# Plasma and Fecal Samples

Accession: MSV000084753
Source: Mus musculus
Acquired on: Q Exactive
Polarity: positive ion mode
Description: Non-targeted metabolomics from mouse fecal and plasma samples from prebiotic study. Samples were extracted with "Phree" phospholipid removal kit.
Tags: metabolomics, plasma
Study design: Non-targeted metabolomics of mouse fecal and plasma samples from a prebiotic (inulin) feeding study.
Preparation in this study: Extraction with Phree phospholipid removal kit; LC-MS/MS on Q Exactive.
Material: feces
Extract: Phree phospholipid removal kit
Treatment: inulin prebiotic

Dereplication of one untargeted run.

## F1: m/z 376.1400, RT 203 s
vs, over 50% at m/z 295.097 [C18H15O4+ loss of CH7NO3] / 330.134 [C18H20NO5+ loss of CH2O2].
s, 15 to 50% at m/z 253.086 [C16H13O3+ loss of C3H9NO4] / 255.102 [C16H15O3+ loss of C3H7NO4] / 297.112 [C18H17O4+ loss of CH5NO3] / 312.123 [C18H18NO4+ loss of CH2O2 + H2O] / 313.107 [C18H17O5+ loss of CH5NO2] / 359.113 [C19H19O7+ loss of NH3] / 376.141 [precursor].
m, 4 to 15% at m/z 81.034 [C5H5O+] / 84.081 [C5H10N+] / 86.097 [C5H12N+] / 111.045 [C6H7O2+] / 116.071 [C5H10NO2+] / 172.097 [C8H14NO3+] / 190.108 [C8H16NO4+ loss of C11H6O3] / 235.076 [C16H11O2+ loss of C3H11NO5] / 263.070 [C17H11O3+ loss of C2H11NO4] / 267.102 [C17H15O3+ loss of C2H7NO4] / 270.112 [C16H16NO3+ loss of C3H6O4] / 271.097 [C16H15O4+ loss of C3H7NO3] / 279.131 / 281.081 [C17H13O4+ loss of C2H9NO3] / 299.092 [C17H15O5+ loss of C2H7NO2] / 323.091 [C19H15O5+ loss of 2 H2O + NH3] / 340.213 / 341.102 [C19H17O6+ loss of H2O + NH3] / 358.224.
Call: Ion formula probably C19H22NO7+.

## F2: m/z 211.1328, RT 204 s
vs, over 50% at m/z 81.034 [C5H5O+ loss of C7H14O2] / 193.122.
s, 15 to 50% at m/z 79.055 [C6H7+ loss of C6H12O3] / 81.071 [C6H9+ loss of C6H10O3] / 83.050 [C5H7O+ loss of C7H12O2] / 83.086 [C6H11+ loss of C6H8O3] / 91.055 [C7H7+ loss of C5H12O3] / 93.070 [C7H9+ loss of C5H10O3] / 95.050 [C6H7O+ loss of C6H12O2] / 95.086 [C7H11+ loss of C5H8O3] / 105.070 [C8H9+ loss of C4H10O3] / 111.081 [C7H11O+ loss of C5H8O2] / 119.086 [C9H11+ loss of C3H8O3] / 129.070 [C10H9+ loss of C2H10O3] / 131.086 [C10H11+ loss of C2H8O3] / 133.101 [C10H13+ loss of C2H6O3] / 147.117 [C11H15+ loss of CH2O2 + H2O] / 157.101 [C12H13+ loss of 3 H2O] / 175.112 [C12H15O+ loss of 2 H2O] / 211.131 [precursor].
m, 4 to 15% at m/z 97.065 [C6H9O+ loss of C6H10O2] / 107.086 [C8H11+ loss of C4H8O3] / 109.065 [C7H9O+ loss of C5H10O2] / 113.060 [C6H9O2+ loss of C6H10O] / 121.102 / 149.096 [C10H13O+ loss of C2H6O2] / 151.112 [C10H15O+ loss of C2H4O2] / 165.128 [C11H17O+ loss of CH2O2].
Call: Composition C12H19O3+; not identified further.

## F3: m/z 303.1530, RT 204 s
vs, over 50% at m/z 86.097 [C5H12N+] / 130.050 [C5H8NO3+ loss of C8H15NO3].
s, 15 to 50% at m/z 84.045 [C4H6NO+] / 132.102 [C6H14NO2+ loss of C7H9NO4] / 198.113 [C10H16NO3+ loss of C3H7NO3].
m, 4 to 15% at m/z 86.061 [C4H8NO+] / 98.097 [C6H12N+] / 100.076 [C5H10NO+] / 142.050 [C6H8NO3+ loss of C7H15NO3] / 144.102 [C7H14NO2+ loss of C6H9NO4] / 144.139 [C8H18NO+ loss of C5H5NO5] / 152.107 [C9H14NO+ loss of C4H9NO5] / 172.061 [C7H10NO4+ loss of C6H13NO2] / 243.134 [C11H19N2O4+ loss of C2H4O2] / 245.136 / 257.150 [C12H21N2O4+ loss of CH2O2] / 285.148.
Call: Likely formula C13H22N2O6 ([M+H]+, ion C13H23N2O6+). Likely class: Carboxylic acids and derivatives.
Candidates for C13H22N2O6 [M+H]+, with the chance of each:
- CC(=O)NC(CCC(=O)NC(CC(C)C)C(=O)O)C(=O)O (in silico), p=19%
- other, p=81%

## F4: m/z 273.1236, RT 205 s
vs, over 50% at m/z 255.113 [C15H15N2O2+ loss of H2O].
s, 15 to 50% at m/z 209.107 [C14H13N2+ loss of CH2O2 + H2O] / 273.123 [precursor].
m, 4 to 15% at m/z 100.076 [C5H10NO+ loss of C10H7NO2].
Call: Likely formula C15H16N2O3 ([M+H]+, ion C15H17N2O3+).

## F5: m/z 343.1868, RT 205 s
vs, over 50% at m/z 111.045 [C6H7O2+].
s, 15 to 50% at m/z 83.050 [C5H7O+].
m, 4 to 15% at m/z 86.097 [C5H12N+] / 113.071 [C5H9N2O+] / 116.071 [C5H10NO2+] / 148.112 [C10H14N+ loss of C6H13NO6] / 192.102 [C11H14NO2+ loss of C5H13NO4] / 233.150 [C10H21N2O4+ loss of C6H6O2] / 325.175 [C16H25N2O5+ loss of H2O].
Call: Composition C16H27N2O6+; not identified further. Likely class: Carboxylic acids and derivatives.

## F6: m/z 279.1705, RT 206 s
vs, over 50% at m/z 120.081 [C8H10N+ loss of C7H13NO3].
m, 4 to 15% at m/z 82.066 [C5H8N+ loss of C10H15NO3] / 86.097 [C5H12N+ loss of C10H11NO3] / 122.060 [C7H8NO+ loss of C8H15NO2] / 132.102 [C6H14NO2+ loss of C9H9NO] / 148.112 [C10H14N+ loss of C5H9NO3] / 166.048 / 175.123 [C11H15N2+ loss of C4H8O3] / 233.165 [C14H21N2O+ loss of CH2O2] / 279.170 [precursor].
Call: Composition C15H23N2O3+; not identified further. Likely class: Carboxylic acids and derivatives.

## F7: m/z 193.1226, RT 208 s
vs, over 50% at m/z 133.101 [C10H13+ loss of C2H4O2].
s, 15 to 50% at m/z 193.122 [precursor].
m, 4 to 15% at m/z 91.055 [C7H7+ loss of C5H10O2] / 105.070 [C8H9+ loss of C4H8O2] / 131.086 [C10H11+ loss of C2H6O2] / 147.117 [C11H15+ loss of CH2O2] / 175.112 [C12H15O+ loss of H2O].
Call: Composition C12H17O2+; not identified further.

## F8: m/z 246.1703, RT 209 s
vs, over 50% at m/z 133.101 [C10H13+ loss of C2H11NO4].
s, 15 to 50% at m/z 130.123 / 147.117 [C11H15+ loss of CH9NO4] / 151.112 [C10H15O+ loss of C2H9NO3] / 175.112 [C12H15O+ loss of H9NO3] / 193.123 [C12H17O2+ loss of 2 H2O + NH3] / 211.133 [C12H19O3+ loss of H2O + NH3].
m, 4 to 15% at m/z 86.097 / 91.055 [C7H7+ loss of C5H17NO4] / 93.070 [C7H9+ loss of C5H15NO4] / 105.070 [C8H9+ loss of C4H15NO4] / 109.065 [C7H9O+ loss of C5H15NO3] / 114.055 / 119.086 [C9H11+ loss of C3H13NO4] / 131.086 [C10H11+ loss of C2H13NO4] / 132.066 / 137.060 / 155.070 / 165.128 [C11H17O+ loss of CH7NO3] / 177.023 / 186.149 [C10H20NO2+ loss of C2H4O2] / 195.033 / 200.128 [C10H18NO3+ loss of C2H6O] / 210.149 [C12H20NO2+ loss of 2 H2O] / 228.160 [C12H22NO3+ loss of H2O] / 246.170 [precursor].
Call: Composition C12H24NO4+; not identified further.
